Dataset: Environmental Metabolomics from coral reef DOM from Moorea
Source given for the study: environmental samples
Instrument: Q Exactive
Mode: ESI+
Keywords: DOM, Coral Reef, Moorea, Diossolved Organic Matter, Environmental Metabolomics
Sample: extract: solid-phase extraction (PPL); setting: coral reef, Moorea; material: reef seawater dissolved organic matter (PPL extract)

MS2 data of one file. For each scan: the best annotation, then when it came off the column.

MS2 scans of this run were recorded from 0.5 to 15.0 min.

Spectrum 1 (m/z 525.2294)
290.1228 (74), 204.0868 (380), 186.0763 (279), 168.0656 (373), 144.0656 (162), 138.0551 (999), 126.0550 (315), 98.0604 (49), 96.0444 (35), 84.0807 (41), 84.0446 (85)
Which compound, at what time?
C21H37N2O13+; most likely C21H36N2O13 as [M+H]+. No structure assigned. Class: Organooxygen compounds. RT = 137 s.
Fragment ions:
- 84.0446: C4H6NO+
- 84.0807: C5H10N+
- 98.0604: C5H8NO+
- 126.0550: C6H8NO2+
- 138.0551: C7H8NO2+
- 144.0656: C6H10NO3+
- 168.0656: C8H10NO3+
- 186.0763: C8H12NO4+
- 204.0868: C8H14NO5+
- 290.1228: C12H20NO7+

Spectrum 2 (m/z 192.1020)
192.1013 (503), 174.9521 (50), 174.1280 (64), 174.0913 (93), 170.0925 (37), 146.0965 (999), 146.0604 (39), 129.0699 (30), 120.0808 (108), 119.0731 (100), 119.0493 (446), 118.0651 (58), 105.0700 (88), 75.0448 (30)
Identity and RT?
Ion formula C11H14NO2+; adduct and structure open. RT = 121 s.
Fragment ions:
- 105.0700: C8H9+ (C3H5NO2 lost)
- 118.0651: C8H8N+ (C3H6O2 lost)
- 119.0493: C8H7O+ (C3H7NO lost)
- 119.0731: C8H9N+•
- 120.0808: C8H10N+ (C3H4O2 lost)
- 146.0965: C10H12N+ (CH2O2 lost)
- 174.0913: C11H12NO+ (H2O lost)
- 192.1013: C11H14NO2+ precursor

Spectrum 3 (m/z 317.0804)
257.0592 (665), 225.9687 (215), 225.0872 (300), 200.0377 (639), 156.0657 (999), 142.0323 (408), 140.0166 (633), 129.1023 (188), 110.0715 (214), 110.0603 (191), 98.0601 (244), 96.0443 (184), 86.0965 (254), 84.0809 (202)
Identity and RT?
Ion formula C12H17N2O6S+; adduct and structure open. RT = 154 s.
Fragment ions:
- 84.0809: C5H10N+
- 86.0965: C5H12N+
- 96.0443: C5H6NO+
- 98.0601: C5H8NO+
- 110.0603: C6H8NO+
- 129.1023: C6H13N2O+ (C6H4O5S lost)
- 140.0166: C6H6NOS+ (C6H11NO5 lost)
- 142.0323: C6H8NOS+ (C6H9NO5 lost)
- 156.0657: C7H10NO3+ (C5H7NO3S lost)
- 200.0377: C8H10NO3S+ (C4H7NO3 lost)
- 225.0872: C10H13N2O4+ (C2H4O2S lost)
- 257.0592: C10H13N2O4S+ (C2H4O2 lost)

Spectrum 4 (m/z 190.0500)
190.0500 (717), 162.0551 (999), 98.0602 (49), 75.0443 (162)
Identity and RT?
C10H8NO3+; most likely C10H7NO3 as [M+H]+. No structure assigned. RT = 173 s.
Fragment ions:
- 162.0551: C9H8NO2+ (CO lost)
- 190.0500: C10H8NO3+ precursor
Ranked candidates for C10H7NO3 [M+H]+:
- Kynurenic acid, O=C(O)c1cc(=O)c2ccccc2[nH]1, p=0.27
- something else, p=0.73

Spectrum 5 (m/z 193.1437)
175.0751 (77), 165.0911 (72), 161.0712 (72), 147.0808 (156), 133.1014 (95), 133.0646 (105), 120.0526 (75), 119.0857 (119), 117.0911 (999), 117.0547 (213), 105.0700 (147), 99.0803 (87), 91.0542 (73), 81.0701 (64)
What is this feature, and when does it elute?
C9H21O4+; most likely C9H20O4 as [M+H]+. No structure assigned. RT = 203 s.
Fragment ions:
- 81.0701: C6H9+ (C3H12O4 lost)
- 91.0542: C7H7+ (C2H14O4 lost)
- 99.0803: C6H11O+ (C3H10O3 lost)
- 105.0700: C8H9+ (CH12O4 lost)
- 117.0911: C6H13O2+ (C3H8O2 lost)

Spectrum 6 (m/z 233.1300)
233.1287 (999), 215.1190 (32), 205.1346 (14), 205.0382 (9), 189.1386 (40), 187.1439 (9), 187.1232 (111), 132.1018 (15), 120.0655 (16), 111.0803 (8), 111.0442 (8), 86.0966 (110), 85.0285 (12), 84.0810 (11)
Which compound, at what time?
Ion formula C13H17N2O2+; adduct and structure open. RT = 119 s.
Fragment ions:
- 84.0810: C5H10N+ (C8H7NO2 lost)
- 85.0285: C4H5O2+ (C9H12N2 lost)
- 86.0966: C5H12N+ (C8H5NO2 lost)
- 111.0442: C6H7O2+ (C7H10N2 lost)
- 111.0803: C7H11O+ (C6H6N2O lost)
- 187.1232: C12H15N2+ (CH2O2 lost)
- 189.1386: C12H17N2+ (CO2 lost)
- 205.1346: C12H17N2O+ (CO lost)
- 215.1190: C13H15N2O+ (H2O lost)
- 233.1287: C13H17N2O2+ precursor

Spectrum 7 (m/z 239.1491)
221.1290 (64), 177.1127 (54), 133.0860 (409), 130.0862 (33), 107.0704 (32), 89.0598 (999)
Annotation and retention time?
Ion formula C10H23O6+; adduct and structure open. Class: Organooxygen compounds. Possibly formed in the source. RT = 135 s.
Fragment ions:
- 89.0598: C4H9O2+ (C6H14O4 lost)
- 133.0860: C6H13O3+ (C4H10O3 lost)
- 177.1127: C8H17O4+ (C2H6O2 lost)

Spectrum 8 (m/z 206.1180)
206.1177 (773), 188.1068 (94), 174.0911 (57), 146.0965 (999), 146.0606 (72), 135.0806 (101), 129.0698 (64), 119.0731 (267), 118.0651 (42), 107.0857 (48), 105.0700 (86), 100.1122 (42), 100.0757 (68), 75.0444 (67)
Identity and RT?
Ion formula C12H16NO2+; adduct and structure open. Possibly formed in the source. RT = 191 s.
Fragment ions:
- 75.0444: C3H7O2+ (C9H9N lost)
- 100.0757: C5H10NO+ (C7H6O lost)
- 105.0700: C8H9+ (C4H7NO2 lost)
- 107.0857: C8H11+ (C4H5NO2 lost)
- 118.0651: C8H8N+ (C4H8O2 lost)
- 119.0731: C8H9N+•
- 129.0698: C10H9+ (C2H7NO2 lost)
- 135.0806: C9H11O+ (C3H5NO lost)
- 146.0606: C9H8NO+ (C3H8O lost)
- 146.0965: C10H12N+ (C2H4O2 lost)
- 174.0911: C11H12NO+ (CH4O lost)
- 188.1068: C12H14NO+ (H2O lost)
- 206.1177: C12H16NO2+ precursor

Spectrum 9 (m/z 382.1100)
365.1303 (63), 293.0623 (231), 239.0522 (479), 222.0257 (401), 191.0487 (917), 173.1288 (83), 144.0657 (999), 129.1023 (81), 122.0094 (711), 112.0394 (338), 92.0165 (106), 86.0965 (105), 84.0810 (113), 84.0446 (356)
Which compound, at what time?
C13H24N3O6S2+; most likely C13H23N3O6S2 as [M+H]+. No structure assigned. RT = 197 s.
Fragment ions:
- 84.0446: C4H6NO+
- 84.0810: C5H10N+
- 86.0965: C5H12N+
- 92.0165: C2H6NOS+
- 112.0394: C5H6NO2+
- 129.1023: C6H13N2O+
- 144.0657: C6H10NO3+
- 173.1288: C8H17N2O2+
- 191.0487: C6H11N2O3S+ (C7H13NO3S lost)
- 222.0257: C7H12NO3S2+ (C6H12N2O3 lost)
- 239.0522: C7H15N2O3S2+ (C6H9NO3 lost)
- 293.0623: C10H17N2O4S2+ (C3H7NO2 lost)

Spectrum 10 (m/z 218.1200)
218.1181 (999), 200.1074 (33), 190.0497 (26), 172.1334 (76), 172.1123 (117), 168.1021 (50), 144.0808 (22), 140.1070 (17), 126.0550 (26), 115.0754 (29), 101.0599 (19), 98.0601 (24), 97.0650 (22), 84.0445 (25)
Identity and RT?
Ion formula C13H16NO2+; adduct and structure open. RT = 118 s.
Fragment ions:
- 84.0445: C4H6NO+ (C9H10O lost)
- 97.0650: C6H9O+ (C7H7NO lost)
- 98.0601: C5H8NO+ (C8H8O lost)
- 101.0599: C5H9O2+ (C8H7N lost)
- 115.0754: C6H11O2+ (C7H5N lost)
- 126.0550: C6H8NO2+ (C7H8 lost)
- 144.0808: C10H10N+ (C3H6O2 lost)
- 168.1021: C9H14NO2+ (C4H2 lost)
- 172.1123: C12H14N+ (CH2O2 lost)
- 200.1074: C13H14NO+ (H2O lost)
- 218.1181: C13H16NO2+ precursor

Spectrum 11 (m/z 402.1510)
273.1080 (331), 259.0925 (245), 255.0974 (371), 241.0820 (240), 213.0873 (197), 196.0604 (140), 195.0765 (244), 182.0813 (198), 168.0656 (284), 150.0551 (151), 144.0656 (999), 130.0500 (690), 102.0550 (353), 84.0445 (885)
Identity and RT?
Ion formula C16H24N3O9+; adduct and structure open. Class: Carboxylic acids and derivatives. RT = 136 s.
Fragment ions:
- 84.0445: C4H6NO+
- 102.0550: C4H8NO2+
- 130.0500: C5H8NO3+
- 144.0656: C6H10NO3+
- 150.0551: C8H8NO2+
- 168.0656: C8H10NO3+
- 182.0813: C9H12NO3+
- 195.0765: C9H11N2O3+
- 196.0604: C9H10NO4+
- 213.0873: C9H13N2O4+ (C7H11NO5 lost)
- 241.0820: C10H13N2O5+ (C6H11NO4 lost)
- 255.0974: C11H15N2O5+ (C5H9NO4 lost)
- 259.0925: C10H15N2O6+ (C6H9NO3 lost)
- 273.1080: C11H17N2O6+ (C5H7NO3 lost)

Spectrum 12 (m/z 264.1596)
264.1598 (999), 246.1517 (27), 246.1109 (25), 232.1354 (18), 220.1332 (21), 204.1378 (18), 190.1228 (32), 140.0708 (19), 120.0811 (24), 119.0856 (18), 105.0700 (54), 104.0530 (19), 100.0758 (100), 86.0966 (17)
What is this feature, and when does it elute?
Ion formula C15H22NO3+; adduct and structure open. RT = 193 s.
Fragment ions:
- 86.0966: C5H12N+ (C10H10O3 lost)
- 100.0758: C5H10NO+ (C10H12O2 lost)
- 105.0700: C8H9+ (C7H13NO3 lost)
- 119.0856: C9H11+ (C6H11NO3 lost)
- 120.0811: C8H10N+ (C7H12O3 lost)
- 140.0708: C7H10NO2+ (C8H12O lost)
- 190.1228: C12H16NO+ (C3H6O2 lost)
- 204.1378: C13H18NO+ (C2H4O2 lost)
- 220.1332: C13H18NO2+ (C2H4O lost)
- 264.1598: C15H22NO3+ precursor

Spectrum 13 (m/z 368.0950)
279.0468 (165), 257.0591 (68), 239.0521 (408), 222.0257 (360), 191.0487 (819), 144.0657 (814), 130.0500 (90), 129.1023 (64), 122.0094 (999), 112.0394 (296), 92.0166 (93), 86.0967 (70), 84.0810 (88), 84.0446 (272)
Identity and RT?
C12H22N3O6S2+; most likely C12H21N3O6S2 as [M+H]+. No structure assigned. RT = 170 s.
Fragment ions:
- 84.0446: C4H6NO+
- 84.0810: C5H10N+
- 86.0967: C5H12N+
- 92.0166: C2H6NOS+
- 112.0394: C5H6NO2+
- 129.1023: C6H13N2O+
- 130.0500: C5H8NO3+
- 144.0657: C6H10NO3+
- 191.0487: C6H11N2O3S+ (C6H11NO3S lost)
- 222.0257: C7H12NO3S2+ (C5H10N2O3 lost)
- 239.0521: C7H15N2O3S2+ (C5H7NO3 lost)
- 257.0591: C10H13N2O4S+ (C2H9NO2S lost)
- 279.0468: C9H15N2O4S2+ (C3H7NO2 lost)

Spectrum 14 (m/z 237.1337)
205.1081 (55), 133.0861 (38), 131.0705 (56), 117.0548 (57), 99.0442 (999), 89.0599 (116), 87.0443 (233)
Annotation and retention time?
C10H21O6+; most likely C10H20O6 as [M+H]+. No structure assigned. Class: Carboxylic acids and derivatives. RT = 202 s.
Fragment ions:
- 87.0443: C4H7O2+ (C6H14O4 lost)
- 89.0599: C4H9O2+ (C6H12O4 lost)
- 99.0442: C5H7O2+ (C5H14O4 lost)
- 117.0548: C5H9O3+ (C5H12O3 lost)
- 131.0705: C6H11O3+ (C4H10O3 lost)
- 205.1081: C9H17O5+ (CH4O lost)
Ranked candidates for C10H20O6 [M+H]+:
- methyl 3-[2-[2-(2-hydroxyethoxy)ethoxy]ethoxy]propanoate, COC(=O)CCOCCOCCOCCO, p=0.07
- COCCOC(=O)CCOCCOCCO (in silico), p=0.04
- something else, p=0.89

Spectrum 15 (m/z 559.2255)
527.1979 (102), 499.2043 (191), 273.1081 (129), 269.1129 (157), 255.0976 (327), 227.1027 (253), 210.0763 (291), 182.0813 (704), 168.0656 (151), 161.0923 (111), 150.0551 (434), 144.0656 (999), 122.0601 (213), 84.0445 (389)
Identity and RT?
C23H35N4O12+; most likely C23H34N4O12 as [M+H]+. No structure assigned. RT = 207 s.
Fragment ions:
- 84.0445: C4H6NO+
- 122.0601: C7H8NO+
- 144.0656: C6H10NO3+
- 150.0551: C8H8NO2+
- 161.0923: C6H13N2O3+
- 168.0656: C8H10NO3+
- 182.0813: C9H12NO3+
- 210.0763: C10H12NO4+
- 227.1027: C10H15N2O4+
- 255.0976: C11H15N2O5+
- 269.1129: C12H17N2O5+
- 273.1081: C11H17N2O6+
- 499.2043: C21H31N4O10+ (C2H4O2 lost)
- 527.1979: C22H31N4O11+ (CH4O lost)

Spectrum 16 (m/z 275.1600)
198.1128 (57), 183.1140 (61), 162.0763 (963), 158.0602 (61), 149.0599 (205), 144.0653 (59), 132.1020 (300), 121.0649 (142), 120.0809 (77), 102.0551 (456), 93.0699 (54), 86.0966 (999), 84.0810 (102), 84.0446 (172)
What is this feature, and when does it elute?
C12H23N2O5+; most likely C12H22N2O5 as [M+H]+. No structure assigned. RT = 197 s.
Fragment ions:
- 84.0446: C4H6NO+ (C8H17NO4 lost)
- 84.0810: C5H10N+ (C7H13NO5 lost)
- 86.0966: C5H12N+ (C7H11NO5 lost)
- 93.0699: C7H9+ (C5H14N2O5 lost)
- 102.0551: C4H8NO2+ (C8H15NO3 lost)
- 120.0809: C8H10N+ (C4H13NO5 lost)
- 121.0649: C8H9O+ (C4H14N2O4 lost)
- 132.1020: C6H14NO2+ (C6H9NO3 lost)
- 144.0653: C6H10NO3+ (C6H13NO2 lost)
- 149.0599: C9H9O2+ (C3H14N2O3 lost)
- 158.0602: C10H8NO+ (C2H15NO4 lost)
- 162.0763: C6H12NO4+ (C6H11NO lost)
- 198.1128: C10H16NO3+ (C2H7NO2 lost)

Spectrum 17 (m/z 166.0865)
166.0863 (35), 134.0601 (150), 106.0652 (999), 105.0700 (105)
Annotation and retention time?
C9H12NO2+; most likely C9H11NO2 as [M+H]+. No structure assigned. RT = 201 s.
Fragment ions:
- 105.0700: C8H9+ (CH3NO2 lost)
- 106.0652: C7H8N+ (C2H4O2 lost)
- 134.0601: C8H8NO+ (CH4O lost)
- 166.0863: C9H12NO2+ precursor

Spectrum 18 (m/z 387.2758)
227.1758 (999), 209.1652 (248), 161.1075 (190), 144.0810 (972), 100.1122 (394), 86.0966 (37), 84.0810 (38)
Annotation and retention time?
C22H35N4O2+; most likely C22H34N4O2 as [M+H]+. No structure assigned. RT = 175 s.
Fragment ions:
- 100.1122: C6H14N+
- 144.0810: C10H10N+
- 161.1075: C10H13N2+
- 209.1652: C12H21N2O+ (C10H14N2O lost)
- 227.1758: C12H23N2O2+ (C10H12N2 lost)

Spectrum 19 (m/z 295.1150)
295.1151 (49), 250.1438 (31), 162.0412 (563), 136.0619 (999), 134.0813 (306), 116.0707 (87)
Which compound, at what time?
C11H15N6O4+; most likely C11H14N6O4 as [M+H]+. No structure assigned. RT = 187 s.
Fragment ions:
- 116.0707: C5H10NO2+ (C6H5N5O2 lost)
- 134.0813: C5H12NO3+ (C6H3N5O lost)
- 136.0619: C5H6N5+ (C6H9NO4 lost)
- 162.0412: C6H4N5O+ (C5H11NO3 lost)
- 295.1151: C11H15N6O4+ precursor
Ranked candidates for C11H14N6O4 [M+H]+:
- COC(=O)C(NC(=O)Nc1ncnc2nc[nH]c12)C(C)O (in silico), p=0.21
- something else, p=0.79

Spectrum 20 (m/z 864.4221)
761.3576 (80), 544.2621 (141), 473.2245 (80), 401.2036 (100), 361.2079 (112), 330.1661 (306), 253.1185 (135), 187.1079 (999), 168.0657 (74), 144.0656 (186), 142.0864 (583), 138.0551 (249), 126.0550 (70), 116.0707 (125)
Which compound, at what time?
C36H62N7O17+; most likely C36H61N7O17 as [M+H]+. No structure assigned. Class: Carboxylic acids and derivatives. RT = 205 s.
Fragment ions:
- 116.0707: C5H10NO2+
- 126.0550: C6H8NO2+
- 138.0551: C7H8NO2+
- 142.0864: C7H12NO2+
- 144.0656: C6H10NO3+
- 168.0657: C8H10NO3+
- 187.1079: C8H15N2O3+
- 253.1185: C12H17N2O4+
- 330.1661: C14H24N3O6+
- 361.2079: C15H29N4O6+
- 401.2036: C17H29N4O7+
- 544.2621: C23H38N5O10+
- 761.3576: C32H53N6O15+ (C4H9NO2 lost)

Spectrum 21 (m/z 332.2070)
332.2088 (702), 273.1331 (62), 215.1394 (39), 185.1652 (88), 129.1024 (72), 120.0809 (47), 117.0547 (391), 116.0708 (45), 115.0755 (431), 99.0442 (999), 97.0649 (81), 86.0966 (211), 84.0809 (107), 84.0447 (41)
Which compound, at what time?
Ion formula C16H30NO6+; adduct and structure open. RT = 178 s.
Fragment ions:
- 84.0447: C4H6NO+
- 84.0809: C5H10N+
- 86.0966: C5H12N+
- 97.0649: C6H9O+
- 99.0442: C5H7O2+
- 115.0755: C6H11O2+
- 116.0708: C5H10NO2+
- 117.0547: C5H9O3+
- 120.0809: C8H10N+
- 273.1331: C13H21O6+ (C3H9N lost)
- 332.2088: C16H30NO6+ precursor

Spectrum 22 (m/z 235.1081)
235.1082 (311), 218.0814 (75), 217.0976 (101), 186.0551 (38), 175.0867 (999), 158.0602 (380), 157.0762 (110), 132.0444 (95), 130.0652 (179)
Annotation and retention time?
C12H15N2O3+; most likely C12H14N2O3 as [M+H]+. No structure assigned. RT = 181 s.
Fragment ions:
- 130.0652: C9H8N+ (C3H7NO3 lost)
- 132.0444: C8H6NO+ (C4H9NO2 lost)
- 157.0762: C10H9N2+ (C2H6O3 lost)
- 158.0602: C10H8NO+ (C2H7NO2 lost)
- 175.0867: C10H11N2O+ (C2H4O2 lost)
- 217.0976: C12H13N2O2+ (H2O lost)
- 218.0814: C12H12NO3+ (NH3 lost)
- 235.1082: C12H15N2O3+ precursor
Ranked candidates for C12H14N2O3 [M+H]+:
- COC(=O)C(N)CC1C(=O)Nc2ccccc21 (in silico), p=0.15
- COC(=O)CC1c2ccccc2NC(=O)C1N, p=0.05
- COC(=O)C1CC2c3ccccc3NOC2N1, p=0.05
- COC(=O)C1CC2(O)c3ccccc3NC2N1, p=0.05
- something else, p=0.70

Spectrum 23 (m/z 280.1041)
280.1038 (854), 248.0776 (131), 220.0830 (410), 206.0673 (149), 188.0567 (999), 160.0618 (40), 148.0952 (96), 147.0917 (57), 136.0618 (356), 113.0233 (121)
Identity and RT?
C11H14N5O4+; most likely C11H13N5O4 as [M+H]+. No structure assigned. Class: Carboxylic acids and derivatives. RT = 192 s.
Fragment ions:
- 113.0233: C5H5O3+ (C6H9N5O lost)
- 136.0618: C5H6N5+ (C6H8O4 lost)
- 147.0917: C9H11N2+ (C2H3N3O4 lost)
- 188.0567: C8H6N5O+ (C3H8O3 lost)
- 206.0673: C8H8N5O2+ (C3H6O2 lost)
- 220.0830: C9H10N5O2+ (C2H4O2 lost)
- 248.0776: C10H10N5O3+ (CH4O lost)
- 280.1038: C11H14N5O4+ precursor
Ranked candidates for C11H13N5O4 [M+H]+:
- COC(=O)CC(Nc1ncnc2nc[nH]c12)C(=O)OC (in silico), p=0.17
- something else, p=0.83

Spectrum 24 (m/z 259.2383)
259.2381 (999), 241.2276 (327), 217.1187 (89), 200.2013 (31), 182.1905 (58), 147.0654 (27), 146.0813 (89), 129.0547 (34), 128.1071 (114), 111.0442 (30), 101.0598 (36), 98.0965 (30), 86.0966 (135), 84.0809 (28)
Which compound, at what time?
C14H31N2O2+; most likely C14H30N2O2 as [M+H]+. No structure assigned. Class: Carboxylic acids and derivatives. RT = 164 s.
Fragment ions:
- 84.0809: C5H10N+ (C9H21NO2 lost)
- 86.0966: C5H12N+ (C9H19NO2 lost)
- 98.0965: C6H12N+ (C8H19NO2 lost)
- 101.0598: C5H9O2+ (C9H22N2 lost)
- 111.0442: C6H7O2+ (C8H24N2 lost)
- 128.1071: C7H14NO+ (C7H17NO lost)
- 182.1905: C12H24N+ (C2H7NO2 lost)
- 200.2013: C12H26NO+ (C2H5NO lost)
- 241.2276: C14H29N2O+ (H2O lost)
- 259.2381: C14H31N2O2+ precursor

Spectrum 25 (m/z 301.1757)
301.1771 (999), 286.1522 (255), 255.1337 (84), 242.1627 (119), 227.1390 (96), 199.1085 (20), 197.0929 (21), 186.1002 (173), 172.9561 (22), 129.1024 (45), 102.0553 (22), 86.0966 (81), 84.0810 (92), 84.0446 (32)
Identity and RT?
Ion formula C14H25N2O5+; adduct and structure open. RT = 139 s.
Fragment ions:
- 84.0446: C4H6NO+
- 84.0810: C5H10N+
- 86.0966: C5H12N+
- 102.0553: C4H8NO2+ (C10H17NO3 lost)
- 129.1024: C6H13N2O+ (C8H12O4 lost)
- 197.0929: C9H13N2O3+ (C5H12O2 lost)
- 199.1085: C9H15N2O3+ (C5H10O2 lost)
- 227.1390: C11H19N2O3+ (C3H6O2 lost)
- 255.1337: C12H19N2O4+ (C2H6O lost)
- 286.1522: C13H22N2O5+•
- 301.1771: C14H25N2O5+ precursor

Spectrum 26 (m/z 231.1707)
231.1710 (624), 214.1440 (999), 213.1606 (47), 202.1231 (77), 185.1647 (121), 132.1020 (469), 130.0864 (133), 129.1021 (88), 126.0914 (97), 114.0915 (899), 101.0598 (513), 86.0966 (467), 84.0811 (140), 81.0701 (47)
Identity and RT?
C11H23N2O3+; most likely C11H22N2O3 as [M+H]+. No structure assigned. RT = 157 s.
Fragment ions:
- 81.0701: C6H9+ (C5H14N2O3 lost)
- 84.0811: C5H10N+ (C6H13NO3 lost)
- 86.0966: C5H12N+ (C6H11NO3 lost)
- 101.0598: C5H9O2+ (C6H14N2O lost)
- 114.0915: C6H12NO+ (C5H11NO2 lost)
- 126.0914: C7H12NO+ (C4H11NO2 lost)
- 129.1021: C6H13N2O+ (C5H10O2 lost)
- 130.0864: C6H12NO2+ (C5H11NO lost)
- 132.1020: C6H14NO2+ (C5H9NO lost)
- 185.1647: C10H21N2O+ (CH2O2 lost)
- 213.1606: C11H21N2O2+ (H2O lost)
- 214.1440: C11H20NO3+ (NH3 lost)
- 231.1710: C11H23N2O3+ precursor

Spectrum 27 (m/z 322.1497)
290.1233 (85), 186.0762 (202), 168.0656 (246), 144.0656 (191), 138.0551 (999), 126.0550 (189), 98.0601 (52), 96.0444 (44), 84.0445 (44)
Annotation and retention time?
C13H24NO8+; most likely C13H23NO8 as [M+H]+. No structure assigned. Class: Organooxygen compounds. RT = 122 s.
Fragment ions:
- 84.0445: C4H6NO+
- 96.0444: C5H6NO+
- 98.0601: C5H8NO+
- 126.0550: C6H8NO2+ (C7H16O6 lost)
- 138.0551: C7H8NO2+ (C6H16O6 lost)
- 144.0656: C6H10NO3+ (C7H14O5 lost)
- 168.0656: C8H10NO3+ (C5H14O5 lost)
- 186.0762: C8H12NO4+ (C5H12O4 lost)
- 290.1233: C12H20NO7+ (CH4O lost)
Ranked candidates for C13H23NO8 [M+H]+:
- COC(=O)C(C)OC1C(O)C(CO)OC(OC)C1NC(C)=O, p=0.30
- CC(=O)NC1C(OCCCCC(=O)O)OC(CO)C(O)C1O, p=0.03
- something else, p=0.67

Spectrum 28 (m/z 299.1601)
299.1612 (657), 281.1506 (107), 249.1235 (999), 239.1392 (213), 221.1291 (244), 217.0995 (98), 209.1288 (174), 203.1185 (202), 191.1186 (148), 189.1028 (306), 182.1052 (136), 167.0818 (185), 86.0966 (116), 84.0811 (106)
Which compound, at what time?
Tentative composition C14H23N2O5+. Another ion of the same compound would help confirm this. RT = 191 s.
Fragment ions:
- 84.0811: C5H10N+
- 86.0966: C5H12N+
- 167.0818: C8H11N2O2+ (C6H12O3 lost)
- 182.1052: C9H14N2O2+•
- 189.1028: C11H13N2O+ (C3H10O4 lost)
- 191.1186: C11H15N2O+ (C3H8O4 lost)
- 203.1185: C12H15N2O+ (C2H8O4 lost)
- 209.1288: C11H17N2O2+ (C3H6O3 lost)
- 221.1291: C12H17N2O2+ (C2H6O3 lost)
- 239.1392: C12H19N2O3+ (C2H4O2 lost)
- 249.1235: C13H17N2O3+ (CH6O2 lost)
- 281.1506: C14H21N2O4+ (H2O lost)
- 299.1612: C14H23N2O5+ precursor

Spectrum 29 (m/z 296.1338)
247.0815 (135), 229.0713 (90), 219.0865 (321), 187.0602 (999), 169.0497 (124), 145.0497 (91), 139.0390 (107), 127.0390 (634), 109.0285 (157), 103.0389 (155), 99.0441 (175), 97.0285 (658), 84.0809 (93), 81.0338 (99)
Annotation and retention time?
C11H22NO8+; most likely C11H18O8 as [M+NH4]+. No structure assigned. RT = 136 s.
Fragment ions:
- 81.0338: C5H5O+
- 97.0285: C5H5O2+ (C6H17NO6 lost)
- 99.0441: C5H7O2+ (C6H15NO6 lost)
- 103.0389: C4H7O3+ (C7H15NO5 lost)
- 109.0285: C6H5O2+ (C5H17NO6 lost)
- 127.0390: C6H7O3+ (C5H15NO5 lost)
- 139.0390: C7H7O3+ (C4H15NO5 lost)
- 145.0497: C6H9O4+ (C5H13NO4 lost)
- 169.0497: C8H9O4+ (C3H13NO4 lost)
- 187.0602: C8H11O5+ (C3H11NO3 lost)
- 219.0865: C9H15O6+ (C2H7NO2 lost)
- 229.0713: C10H13O6+ (CH9NO2 lost)
- 247.0815: C10H15O7+ (CH7NO lost)

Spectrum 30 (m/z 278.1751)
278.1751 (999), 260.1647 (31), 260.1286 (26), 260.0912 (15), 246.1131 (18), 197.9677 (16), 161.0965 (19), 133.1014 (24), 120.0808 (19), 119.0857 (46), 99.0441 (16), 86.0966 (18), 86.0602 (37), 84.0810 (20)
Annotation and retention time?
Ion formula C16H24NO3+; adduct and structure open. RT = 201 s.
Fragment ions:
- 84.0810: C5H10N+ (C11H14O3 lost)
- 86.0602: C4H8NO+ (C12H16O2 lost)
- 86.0966: C5H12N+ (C11H12O3 lost)
- 99.0441: C5H7O2+ (C11H17NO lost)
- 119.0857: C9H11+ (C7H13NO3 lost)
- 120.0808: C8H10N+ (C8H14O3 lost)
- 133.1014: C10H13+ (C6H11NO3 lost)
- 161.0965: C11H13O+ (C5H11NO2 lost)
- 260.1647: C16H22NO2+ (H2O lost)
- 278.1751: C16H24NO3+ precursor
